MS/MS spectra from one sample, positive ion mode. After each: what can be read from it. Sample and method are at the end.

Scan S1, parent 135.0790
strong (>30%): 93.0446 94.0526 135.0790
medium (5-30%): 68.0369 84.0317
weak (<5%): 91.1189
Unassigned. Elutes at 536 s.

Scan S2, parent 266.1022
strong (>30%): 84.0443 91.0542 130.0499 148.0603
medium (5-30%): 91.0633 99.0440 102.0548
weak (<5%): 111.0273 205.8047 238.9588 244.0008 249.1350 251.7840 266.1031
N-Phenylacetylglutamic acid, C13H15NO5, [M+H]+, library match (level 2). SMILES O=C(O)CCC(NC(=O)Cc1ccccc1)C(=O)O. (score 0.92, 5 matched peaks). Elutes at 239 s.
Annotated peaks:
84.0443: C4H6NO+ loss of C9H10O4
91.0542: C7H7+ benzyl/tropylium
102.0548: C4H8NO2+ loss of C9H8O3
130.0499: C5H8NO3+ loss of C8H8O2
148.0603: C5H10NO4+ (*NC(CCC(=O)O)C(=O)O)
266.1031: C13H16NO5+ (precursor)

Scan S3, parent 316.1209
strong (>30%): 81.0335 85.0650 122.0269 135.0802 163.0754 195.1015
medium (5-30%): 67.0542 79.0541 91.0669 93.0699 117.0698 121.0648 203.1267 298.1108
Composition C14H22NO5S+; not identified further. Elutes at 214 s.
Annotated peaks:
67.0542: C5H7+
79.0541: C6H7+
81.0335: C5H5O+
85.0650: C5H9O+
93.0699: C7H9+
117.0698: C9H9+ loss of C5H13NO5S
121.0648: C8H9O+ loss of C6H13NO4S
122.0269: C3H8NO2S+ loss of C11H14O3
135.0802: C9H11O+ loss of C5H11NO4S
163.0754: C10H11O2+ loss of C4H11NO3S
195.1015: C11H15O3+ loss of C3H7NO2S
203.1267: C10H19O4+ loss of C4H3NOS
298.1108: C14H20NO4S+ loss of H2O

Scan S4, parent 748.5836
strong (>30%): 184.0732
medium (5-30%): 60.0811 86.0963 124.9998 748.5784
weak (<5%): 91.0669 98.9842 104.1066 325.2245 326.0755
Level 3: PC 33:0 | C41H82NO8P | [M+H]+. Elutes at 543 s.
Annotated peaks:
60.0811: C3H10N+
86.0963: C5H12N+
124.9998: C2H6O4P+
184.0732: C5H15NO4P+
748.5784: C41H83NO8P+ (precursor)

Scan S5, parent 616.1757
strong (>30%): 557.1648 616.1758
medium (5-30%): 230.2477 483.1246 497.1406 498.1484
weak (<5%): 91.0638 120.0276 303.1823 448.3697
Unknown. Elutes at 375 s.

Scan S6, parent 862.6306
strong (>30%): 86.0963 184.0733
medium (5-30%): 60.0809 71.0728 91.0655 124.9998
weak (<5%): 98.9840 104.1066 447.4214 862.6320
PC 42:6, C50H88NO8P, [M+H]+; phosphatidylcholine by its class-specific fragments. Elutes at 539 s.
Annotated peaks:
60.0809: C3H10N+
86.0963: C5H12N+
124.9998: C2H6O4P+
184.0733: C5H15NO4P+
862.6320: C50H89NO8P+ (precursor)

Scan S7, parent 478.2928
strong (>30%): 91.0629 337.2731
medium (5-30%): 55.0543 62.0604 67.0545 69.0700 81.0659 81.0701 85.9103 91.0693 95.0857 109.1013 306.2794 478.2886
Fragments are those of a lysophosphatidylethanolamine. Mass fits LPE 18:2, C23H44NO7P, as [M+H]+. Elutes at 440 s.
Annotated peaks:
55.0543: C4H7+
62.0604: C2H8NO+
67.0545: C5H7+
69.0700: C5H9+
81.0701: C6H9+
95.0857: C7H11+
109.1013: C8H13+
306.2794: C20H36NO+ loss of C3H9O6P
337.2731: C21H37O3+ loss of C2H8NO4P
478.2886: C23H45NO7P+ (precursor)

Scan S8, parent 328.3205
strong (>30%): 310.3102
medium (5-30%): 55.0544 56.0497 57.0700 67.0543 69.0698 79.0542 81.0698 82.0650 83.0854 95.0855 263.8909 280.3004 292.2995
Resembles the [M+H]+ spectrum of SPB 17:1;O2 (m/z 286.2741); the precursor differs by +C3H6. Formula C20H41NO2, [M+H]+. Reads as C3H6 more (longer chain). Treat the relationship as a lead only. Elutes at 430 s.
Annotated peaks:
55.0544: C4H7+
56.0497: C3H6N+
57.0700: C4H9+
67.0543: C5H7+
69.0698: C5H9+
79.0542: C6H7+
81.0698: C6H9+
82.0650: C5H8N+
83.0854: C6H11+
95.0855: C7H11+
280.3004: C19H38N+ loss of CH4O2
292.2995: C20H38N+ loss of 2 H2O
310.3102: C20H40NO+ loss of H2O

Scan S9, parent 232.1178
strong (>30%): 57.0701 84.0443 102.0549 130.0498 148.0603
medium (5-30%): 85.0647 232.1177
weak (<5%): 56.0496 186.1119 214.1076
Likely formula C10H17NO5 ([M+H]+, ion C10H18NO5+). Elutes at 215 s.
Annotated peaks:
57.0701: C4H9+ loss of C6H9NO5
84.0443: C4H6NO+ loss of C6H12O4
85.0647: C5H9O+ loss of C5H9NO4
102.0549: C4H8NO2+ loss of C6H10O3
130.0498: C5H8NO3+ loss of C5H10O2
148.0603: C5H10NO4+ loss of C5H8O
232.1177: C10H18NO5+ (precursor)
Structure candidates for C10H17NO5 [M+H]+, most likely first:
CC(C)CC(=O)NC(CCC(=O)O)C(=O)O: 32%
Glu-C5:0, CCCCC(=O)NC(CCC(=O)O)C(=O)O (in silico): 3%
something else: 65%

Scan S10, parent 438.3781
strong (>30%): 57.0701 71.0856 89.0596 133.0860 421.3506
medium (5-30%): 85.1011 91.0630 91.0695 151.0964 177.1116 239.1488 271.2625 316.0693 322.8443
Likely formula C23H48O6 ([M+NH4]+, ion C23H52NO6+). Elutes at 516 s.
Annotated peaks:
57.0701: C4H9+
71.0856: C5H11+
85.1011: C6H13+
151.0964: C6H15O4+
239.1488: C10H23O6+ loss of C13H29N
421.3506: C23H49O6+ loss of NH3
Structure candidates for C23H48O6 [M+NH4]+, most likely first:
2-[2-[2-[2-(2-tridecoxyethoxy)ethoxy]ethoxy]ethoxy]ethanol, CCCCCCCCCCCCCOCCOCCOCCOCCOCCO: 30%
something else: 70%

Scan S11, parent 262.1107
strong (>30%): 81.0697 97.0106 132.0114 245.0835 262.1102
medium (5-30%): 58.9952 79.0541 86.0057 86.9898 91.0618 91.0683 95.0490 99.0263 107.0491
Likely formula C11H19NO4S ([M+H]+, ion C11H20NO4S+). Elutes at 241 s.
Annotated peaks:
58.9952: C2H3S+
79.0541: C6H7+ loss of C5H13NO4S
81.0697: C6H9+ loss of C5H11NO4S
86.0057: C3H4NS+ loss of C8H16O4
86.9898: C3H3OS+ loss of C8H17NO3
95.0490: C6H7O+ loss of C5H13NO3S
97.0106: C5H5S+ loss of C6H15NO4
99.0263: C5H7S+ loss of C6H13NO4
107.0491: C7H7O+ loss of C4H13NO3S
132.0114: C4H6NO2S+ loss of C7H14O2
245.0835: C11H17O4S+ loss of NH3
262.1102: C11H20NO4S+ (precursor)
Structure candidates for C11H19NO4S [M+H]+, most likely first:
COC(=O)CCCCCC1NC(C(=O)O)CS1 (in silico): 19%
something else: 81%

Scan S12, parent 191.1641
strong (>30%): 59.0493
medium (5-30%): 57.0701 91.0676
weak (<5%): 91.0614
Likely formula C10H22O3 ([M+H]+, ion C10H23O3+). Elutes at 342 s.
Annotated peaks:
57.0701: C4H9+ loss of C6H14O3
59.0493: C3H7O+ loss of C7H16O2
Structure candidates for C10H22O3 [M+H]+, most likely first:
3-(3-butoxypropoxy)propan-1-ol, CCCCOCCCOCCCO (in silico): 13%
3-[3-(2-methylpropoxy)propoxy]propan-1-ol, CC(C)COCCCOCCCO: 6%
1-(1-butoxypropan-2-yloxy)propan-2-ol, CCCCOCC(C)OCC(C)O: 3%
something else: 78%

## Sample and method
Sample origin: Mus musculus
MS platform: Q Exactive
Genotype: Baat knockout
Extract: 70% methanol
Material: feces
Project: BAAT knockout mouse metabolome
Repository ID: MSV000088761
